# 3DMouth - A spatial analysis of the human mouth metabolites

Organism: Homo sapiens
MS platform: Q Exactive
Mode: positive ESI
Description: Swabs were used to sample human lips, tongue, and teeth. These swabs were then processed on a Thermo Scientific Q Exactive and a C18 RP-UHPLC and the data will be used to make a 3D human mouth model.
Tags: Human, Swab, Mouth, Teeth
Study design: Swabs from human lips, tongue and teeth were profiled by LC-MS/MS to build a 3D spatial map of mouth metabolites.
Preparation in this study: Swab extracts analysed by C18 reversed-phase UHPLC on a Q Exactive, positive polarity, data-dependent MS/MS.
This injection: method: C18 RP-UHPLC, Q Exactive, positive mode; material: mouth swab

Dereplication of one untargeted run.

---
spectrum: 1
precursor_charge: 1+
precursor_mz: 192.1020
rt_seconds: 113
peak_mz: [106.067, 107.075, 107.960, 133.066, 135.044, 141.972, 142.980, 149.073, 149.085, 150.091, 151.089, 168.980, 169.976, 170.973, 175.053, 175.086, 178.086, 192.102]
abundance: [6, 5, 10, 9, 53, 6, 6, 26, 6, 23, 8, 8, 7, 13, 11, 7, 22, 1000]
Ion formula C11H14NO2+; adduct and structure open. Estimated probability 0.99.
Annotated peaks: m/z 106.067 C7H8N+ (loss of C4H6O2); m/z 133.066 C9H9O+ (loss of C2H5NO); m/z 135.044 C8H7O2+ (loss of C3H7N); m/z 150.091 C9H12NO+ (loss of C2H2O); m/z 178.086 C10H12NO2+ (loss of CH2); m/z 192.102 precursor

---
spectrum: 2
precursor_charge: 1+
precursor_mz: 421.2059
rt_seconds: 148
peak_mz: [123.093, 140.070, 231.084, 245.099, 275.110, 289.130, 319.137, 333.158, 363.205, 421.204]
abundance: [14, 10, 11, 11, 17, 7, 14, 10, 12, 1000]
C17H34NaO10+; most likely C17H34O10 as [M+Na]+. No structure assigned. Another ion of the same compound would help confirm this. Estimated probability 0.91.
Annotated peaks: m/z 231.084 C8H16NaO6+ (loss of C9H18O4); m/z 245.099 C9H18NaO6+ (loss of C8H16O4); m/z 275.110 C10H20NaO7+ (loss of C7H14O3); m/z 333.158 C15H25O8+ (loss of C2H9NaO2); m/z 363.205 C17H31O8+ (loss of H3NaO2); m/z 421.204 precursor

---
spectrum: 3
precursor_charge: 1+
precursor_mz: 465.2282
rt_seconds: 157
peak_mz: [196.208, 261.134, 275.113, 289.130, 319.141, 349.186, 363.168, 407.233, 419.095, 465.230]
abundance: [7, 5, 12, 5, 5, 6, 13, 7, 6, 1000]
C19H38NaO11+; most likely C19H38O11 as [M+Na]+. No structure assigned. Class: Carboxylic acids and derivatives. Another ion of the same compound would help confirm this. Estimated probability 0.90.
Annotated peaks: m/z 261.134 C12H21O6+; m/z 275.113 C10H20NaO7+ (loss of C9H18O4); m/z 363.168 C16H27O9+ (loss of C3H11NaO2); m/z 465.230 precursor

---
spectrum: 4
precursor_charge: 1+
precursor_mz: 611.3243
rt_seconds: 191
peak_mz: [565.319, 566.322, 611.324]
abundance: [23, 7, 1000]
C26H52NaO14+; most likely C26H52O14 as [M+Na]+. No structure assigned. Class: Carboxylic acids and derivatives. Another ion of the same compound would help confirm this. Estimated probability 0.92.
Annotated peaks: m/z 565.319 C25H50NaO12+ (loss of CH2O2); m/z 611.324 precursor
